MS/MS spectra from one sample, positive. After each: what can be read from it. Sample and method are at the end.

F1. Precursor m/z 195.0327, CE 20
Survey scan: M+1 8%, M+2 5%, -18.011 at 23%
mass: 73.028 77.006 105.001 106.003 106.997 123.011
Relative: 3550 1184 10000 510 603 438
ion: [C3H5O2+] [C2H5OS+] [C3H5O2S+ (loss of C3H6O3)] - - [C3H7O3S+ (loss of C3H4O2)]
Which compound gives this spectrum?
Likely formula C6H10O5S ([M+H]+, ion C6H11O5S+). Estimated probability 0.97. tR 10.7 min.
Candidates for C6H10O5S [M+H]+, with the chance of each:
3-(2-carboxyethylsulfinyl)propanoic acid, O=C(O)CCS(=O)CCC(=O)O, p=41%
none of these, p=59%

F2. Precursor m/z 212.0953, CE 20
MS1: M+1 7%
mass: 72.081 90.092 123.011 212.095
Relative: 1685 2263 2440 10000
ion: [C4H10N+] [C4H12NO+] [C3H7O3S+ (loss of C4H11NO)] [C7H18NO4S+ (precursor)]
What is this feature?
The ion is C7H18NO4S+. Class: Organic sulfonic acids and derivatives. Estimated probability 1.00. tR 10.2 min.
Candidates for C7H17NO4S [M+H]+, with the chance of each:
C[N+](C)(CCO)CCCS(=O)(=O)[O-], p=30%
none of these, p=70%

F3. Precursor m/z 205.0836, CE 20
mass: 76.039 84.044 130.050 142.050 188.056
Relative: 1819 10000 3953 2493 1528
ion: [C2H6NO2+] [C4H6NO+] [C5H8NO3+ (loss of C2H5NO2)] [C6H8NO3+ (loss of CH5NO2)] [C7H10NO5+ (loss of NH3)]
Identity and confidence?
C7H12N2O5, seen as [M+H]+. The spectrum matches Glutamylglycine, NC(CCC(=O)NCC(=O)O)C(=O)O (MSI level 2). tR 10.7 min.

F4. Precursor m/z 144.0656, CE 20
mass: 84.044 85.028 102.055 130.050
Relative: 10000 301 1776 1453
ion: [C4H6NO+ (loss of C2H4O2)] - [C4H8NO2+ (loss of C2H2O)] [C5H8NO3+ (loss of CH2)]
Annotation?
Likely formula C6H9NO3 ([M+H]+, ion C6H10NO3+). Estimated probability 0.97. tR 10.6 min.

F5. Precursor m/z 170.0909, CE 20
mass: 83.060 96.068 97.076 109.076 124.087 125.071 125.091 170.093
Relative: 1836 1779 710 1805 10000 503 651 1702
ion: [C4H7N2+ (loss of C3H5NO2)] - [C5H9N2+ (loss of C2H3NO2)] [C6H9N2+ (loss of CH3NO2)] [C6H10N3+ (loss of CH2O2)] [C6H9N2O+ (loss of CH3NO)] - [C7H12N3O2+ (precursor)]
Best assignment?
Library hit: 1-Methyl-L-histidine; C7H11N3O2; [M+H]+; Cn1cnc(CC(N)C(=O)O)c1. The spectrum does not separate it from 3-methylhistidine (Cn1cncc1CC(N)C(=O)O). tR 11.1 min.

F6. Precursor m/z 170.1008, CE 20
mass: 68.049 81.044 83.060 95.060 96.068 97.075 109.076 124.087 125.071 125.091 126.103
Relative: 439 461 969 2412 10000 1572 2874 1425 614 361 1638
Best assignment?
No annotation. tR 12.5 min.

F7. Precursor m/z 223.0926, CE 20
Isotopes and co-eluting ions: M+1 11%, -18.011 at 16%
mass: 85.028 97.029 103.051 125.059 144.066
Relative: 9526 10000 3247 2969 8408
ion: [C4H5O2+] [C5H5O2+] [C3H7N2O2+] - [C6H10NO3+ (loss of CH5NO3)]
Which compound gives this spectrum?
Likely formula C7H14N2O6 ([M+H]+, ion C7H15N2O6+). Estimated probability 0.98. tR 10.7 min.
Candidates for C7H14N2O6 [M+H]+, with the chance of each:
NC(=O)NC1OC(CO)C(O)C(O)C1O, p=38%
none of these, p=62%

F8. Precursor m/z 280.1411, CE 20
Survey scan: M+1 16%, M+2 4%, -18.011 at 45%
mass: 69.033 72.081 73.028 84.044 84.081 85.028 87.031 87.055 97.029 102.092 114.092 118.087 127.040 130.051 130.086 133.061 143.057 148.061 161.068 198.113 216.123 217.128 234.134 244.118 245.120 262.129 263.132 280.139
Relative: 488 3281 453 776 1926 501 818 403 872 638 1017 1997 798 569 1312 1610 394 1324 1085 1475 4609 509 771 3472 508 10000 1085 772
ion: [C4H5O+] [C4H10N+] [C3H5O2+] [C4H6NO+] [C5H10N+] [C4H5O2+] - - [C5H5O2+] [C5H12NO+] [C6H12NO+] [C5H12NO2+] [C6H7O3+] [C5H8NO3+] [C6H12NO2+] - - [C5H10NO4+] - [C10H16NO3+ (loss of CH6O4)] [C10H18NO4+ (loss of CH2O2 + H2O)] - [C10H20NO5+ (loss of CH2O2)] [C11H18NO5+ (loss of 2 H2O)] - [C11H20NO6+ (loss of H2O)] - [C11H22NO7+ (precursor)]
Best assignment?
Likely formula C11H21NO7 ([M+H]+, ion C11H22NO7+). Estimated probability 0.98. tR 10.6 min.
Candidates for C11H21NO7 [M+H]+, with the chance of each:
N-(1-Deoxy-1-fructosyl)valine, CC(C)C(NCC1(O)OC(CO)C(O)C1O)C(=O)O, p=15%
CC(C)C(NCC(=O)C(O)C(O)C(O)CO)C(=O)O, p=8%
N-(1-deoxy-fructopyranos-1-yl)-valine betaine, CC(C)C(NCC1(O)OCC(O)C(O)C1O)C(=O)O, p=7%
none of these, p=70%

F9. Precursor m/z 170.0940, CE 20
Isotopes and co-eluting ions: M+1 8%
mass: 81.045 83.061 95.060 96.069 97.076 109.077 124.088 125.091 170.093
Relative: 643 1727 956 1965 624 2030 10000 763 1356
ion: [C4H5N2+ (loss of C3H7NO2)] [C4H7N2+ (loss of C3H5NO2)] [C5H7N2+ (loss of C2H5NO2)] - [C5H9N2+ (loss of C2H3NO2)] [C6H9N2+ (loss of CH3NO2)] [C6H10N3+ (loss of CH2O2)] - [C7H12N3O2+ (precursor)]
Identity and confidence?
1-Methyl-L-histidine, C7H11N3O2, [M+H]+, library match (level 2). SMILES Cn1cnc(CC(N)C(=O)O)c1 The isomer alpha-Methylhistidine (CC(N)(Cc1c[nH]cn1)C(=O)O) fits about as well. tR 10.9 min.

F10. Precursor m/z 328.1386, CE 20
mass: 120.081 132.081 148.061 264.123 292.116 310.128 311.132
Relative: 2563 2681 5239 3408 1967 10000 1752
ion: [C8H10N+] [C9H10N+] [C5H10NO4+] [C14H18NO4+ (loss of CH2O2 + H2O)] [C15H18NO5+ (loss of 2 H2O)] [C15H20NO6+ (loss of H2O)] -
Best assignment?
Likely formula C15H21NO7 ([M+H]+, ion C15H22NO7+). Estimated probability 0.96. tR 10.6 min.

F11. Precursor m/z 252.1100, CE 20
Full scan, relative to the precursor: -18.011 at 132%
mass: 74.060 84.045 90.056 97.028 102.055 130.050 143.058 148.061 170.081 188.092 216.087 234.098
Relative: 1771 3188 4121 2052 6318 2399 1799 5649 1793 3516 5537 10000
ion: [C3H8NO+] [C4H6NO+] [C3H8NO2+] [C5H5O2+] [C4H8NO2+] [C5H8NO3+] - [C5H10NO4+] [C8H12NO3+ (loss of CH6O4)] [C8H14NO4+ (loss of CH2O2 + H2O)] [C9H14NO5+ (loss of 2 H2O)] [C9H16NO6+ (loss of H2O)]
Best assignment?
Likely formula C9H17NO7 ([M+H]+, ion C9H18NO7+). Estimated probability 0.93. tR 10.7 min.

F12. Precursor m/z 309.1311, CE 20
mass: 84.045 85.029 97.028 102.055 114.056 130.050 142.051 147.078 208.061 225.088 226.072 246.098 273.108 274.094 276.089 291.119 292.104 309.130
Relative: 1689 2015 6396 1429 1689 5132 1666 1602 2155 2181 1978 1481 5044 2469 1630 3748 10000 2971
ion: [C4H6NO+] [C4H5O2+] [C5H5O2+] [C4H8NO2+] [C5H8NO2+] [C5H8NO3+] [C6H8NO3+] [C5H11N2O3+] [C10H10NO4+] [C10H13N2O4+ (loss of CH8O4)] [C10H12NO5+ (loss of CH9NO3)] [C10H16NO6+ (loss of CH5NO2)] [C11H17N2O6+ (loss of 2 H2O)] [C11H16NO7+ (loss of H2O + NH3)] - [C11H19N2O7+ (loss of H2O)] [C11H18NO8+ (loss of NH3)] [C11H21N2O8+ (precursor)]
What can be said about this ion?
Likely formula C11H20N2O8 ([M+H]+, ion C11H21N2O8+). Class: Carboxylic acids and derivatives. Estimated probability 0.99. tR 10.8 min.
Candidates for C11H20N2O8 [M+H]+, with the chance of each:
NC(=O)CCC(NCC(=O)C(O)C(O)C(O)CO)C(=O)O, p=42%
none of these, p=58%

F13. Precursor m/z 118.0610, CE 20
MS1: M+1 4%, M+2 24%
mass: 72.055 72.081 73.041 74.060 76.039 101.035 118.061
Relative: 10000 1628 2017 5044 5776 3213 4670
ion: - - [C2H5N2O+ (loss of CH3NO)] - [C2H6NO2+ (loss of CH2N2)] [C3H5N2O2+ (loss of NH3)] [C3H8N3O2+ (precursor)]
What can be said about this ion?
The ion is C3H8N3O2+. Class: Carboxylic acids and derivatives. Estimated probability 1.00. tR 10.2 min.

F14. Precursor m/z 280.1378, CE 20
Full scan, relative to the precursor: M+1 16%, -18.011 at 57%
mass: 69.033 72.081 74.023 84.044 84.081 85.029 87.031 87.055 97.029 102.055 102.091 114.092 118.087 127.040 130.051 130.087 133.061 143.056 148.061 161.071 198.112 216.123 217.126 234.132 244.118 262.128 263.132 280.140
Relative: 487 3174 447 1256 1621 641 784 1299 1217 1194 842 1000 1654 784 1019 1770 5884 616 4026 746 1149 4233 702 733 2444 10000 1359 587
ion: [C4H5O+] [C4H10N+] [C2H4NO2+] [C4H6NO+] [C5H10N+] [C4H5O2+] - - [C5H5O2+] [C4H8NO2+] [C5H12NO+] [C6H12NO+] [C5H12NO2+] [C6H7O3+] [C5H8NO3+] [C6H12NO2+] - - [C5H10NO4+] - [C10H16NO3+ (loss of CH6O4)] [C10H18NO4+ (loss of CH2O2 + H2O)] - [C10H20NO5+ (loss of CH2O2)] [C11H18NO5+ (loss of 2 H2O)] [C11H20NO6+ (loss of H2O)] - [C11H22NO7+ (precursor)]
Annotation?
Likely formula C11H21NO7 ([M+H]+, ion C11H22NO7+). Estimated probability 0.99. tR 10.5 min.
Candidates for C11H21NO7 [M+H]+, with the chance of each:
N-(1-Deoxy-1-fructosyl)valine, CC(C)C(NCC1(O)OC(CO)C(O)C1O)C(=O)O, p=15%
N-(1-deoxy-fructopyranos-1-yl)-valine betaine, CC(C)C(NCC1(O)OCC(O)C(O)C1O)C(=O)O, p=14%
none of these, p=71%

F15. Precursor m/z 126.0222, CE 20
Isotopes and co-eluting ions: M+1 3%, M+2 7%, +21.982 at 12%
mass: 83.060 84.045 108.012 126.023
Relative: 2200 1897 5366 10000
ion: - - [C2H6NO2S+ (loss of H2O)] [C2H8NO3S+ (precursor)]
What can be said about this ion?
Taurine, NCCS(=O)(=O)O; C2H7NO3S, [M+H]+. No standard was run. Estimated probability 0.90. tR 10.4 min.
Candidates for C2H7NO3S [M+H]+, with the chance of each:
Taurine, NCCS(=O)(=O)O, p=90%
none of these, p=10%

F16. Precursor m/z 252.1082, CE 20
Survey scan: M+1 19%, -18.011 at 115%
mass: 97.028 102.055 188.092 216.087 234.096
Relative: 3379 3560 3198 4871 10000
ion: [C5H5O2+] [C4H8NO2+] [C8H14NO4+ (loss of CH2O2 + H2O)] [C9H14NO5+ (loss of 2 H2O)] [C9H16NO6+ (loss of H2O)]
Annotation?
Likely formula C9H17NO7 ([M+H]+, ion C9H18NO7+). Class: Carboxylic acids and derivatives. Estimated probability 0.98. tR 11.0 min.
Candidates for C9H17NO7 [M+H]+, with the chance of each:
N-(1-Deoxy-1-fructosyl)alanine, CC(NCC1(O)OC(CO)C(O)C1O)C(=O)O, p=21%
N-(1-deoxy-fructopyranos-1-yl)-alanine betaine, CC(NCC1(O)OCC(O)C(O)C1O)C(=O)O, p=16%
CC(NC(C=O)C(O)C(O)C(O)CO)C(=O)O, p=14%
CC(NCC(=O)C(O)C(O)C(O)CO)C(=O)O, p=4%
none of these, p=45%

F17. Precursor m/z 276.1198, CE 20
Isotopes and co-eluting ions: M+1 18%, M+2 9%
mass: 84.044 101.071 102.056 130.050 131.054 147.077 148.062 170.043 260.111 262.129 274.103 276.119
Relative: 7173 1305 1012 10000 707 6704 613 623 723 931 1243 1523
ion: [C4H6NO+] [C4H9N2O+] [C4H8NO2+] [C5H8NO3+] - [C5H11N2O3+] [C5H10NO4+] - - - - [C10H18N3O6+ (precursor)]
Which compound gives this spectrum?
The ion is C10H18N3O6+. Estimated probability 1.00. tR 10.7 min.

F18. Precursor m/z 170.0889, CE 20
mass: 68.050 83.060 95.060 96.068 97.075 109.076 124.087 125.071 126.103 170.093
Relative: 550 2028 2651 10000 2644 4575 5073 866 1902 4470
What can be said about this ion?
No annotation. tR 12.2 min.

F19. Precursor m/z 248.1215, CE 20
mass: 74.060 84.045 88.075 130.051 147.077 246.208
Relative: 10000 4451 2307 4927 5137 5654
ion: [C3H8NO+] [C4H6NO+] [C4H10NO+] [C5H8NO3+] [C5H11N2O3+] -
What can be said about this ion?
Likely formula C9H17N3O5 ([M+H]+, ion C9H18N3O5+). Class: Carboxylic acids and derivatives. Estimated probability 0.99. tR 10.6 min.
Candidates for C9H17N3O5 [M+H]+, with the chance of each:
H-thr-gln-oh, CC(O)C(N)C(=O)NC(CCC(N)=O)C(=O)O, p=42%
none of these, p=58%

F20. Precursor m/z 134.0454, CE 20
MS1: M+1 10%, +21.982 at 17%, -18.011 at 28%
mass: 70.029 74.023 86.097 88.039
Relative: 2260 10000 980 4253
ion: [C3H4NO+ (loss of CH2O2 + H2O)] [C2H4NO2+ (loss of C2H4O2)] - [C3H6NO2+ (loss of CH2O2)]
Which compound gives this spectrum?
Aspartic acid, NC(CC(=O)O)C(=O)O; C4H7NO4, [M+H]+. No standard was run. Estimated probability 0.93. tR 10.8 min.
Candidates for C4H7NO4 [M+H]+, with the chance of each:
Aspartic acid, NC(CC(=O)O)C(=O)O, p=93%
none of these, p=7%

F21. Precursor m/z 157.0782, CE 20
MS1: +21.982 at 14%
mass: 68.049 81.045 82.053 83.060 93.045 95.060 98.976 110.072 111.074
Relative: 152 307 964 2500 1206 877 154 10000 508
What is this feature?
Unknown. tR 12.3 min.

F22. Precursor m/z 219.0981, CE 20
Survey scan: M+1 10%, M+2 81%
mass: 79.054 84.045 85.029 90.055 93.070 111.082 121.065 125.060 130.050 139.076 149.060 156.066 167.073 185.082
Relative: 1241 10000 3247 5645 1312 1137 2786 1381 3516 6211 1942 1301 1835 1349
ion: [C6H7+] [C4H6NO+] [C4H5O2+] [C3H8NO2+] [C7H9+] [C7H11O+] - [C7H9O2+ (loss of CH6N2O3)] [C5H8NO3+ (loss of C3H7NO2)] - - [C7H10NO3+ (loss of CH5NO2)] - -
What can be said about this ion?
Likely formula C8H14N2O5 ([M+H]+, ion C8H15N2O5+). Class: Carboxylic acids and derivatives. Estimated probability 0.99. tR 10.4 min.
Candidates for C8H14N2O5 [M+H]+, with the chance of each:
CC(NC(=O)CCC(N)C(=O)O)C(=O)O, p=32%
none of these, p=68%

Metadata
Organism: Homo sapiens
Mass spectrometer: Bruker Impact II QqTOF
Material: serum
Method: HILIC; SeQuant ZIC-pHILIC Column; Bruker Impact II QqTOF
Clinical group: compensated NAFLD-related cirrhosis
Sample: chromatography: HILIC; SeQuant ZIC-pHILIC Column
Project: Cirrhosis-related metabolomics study
Accession: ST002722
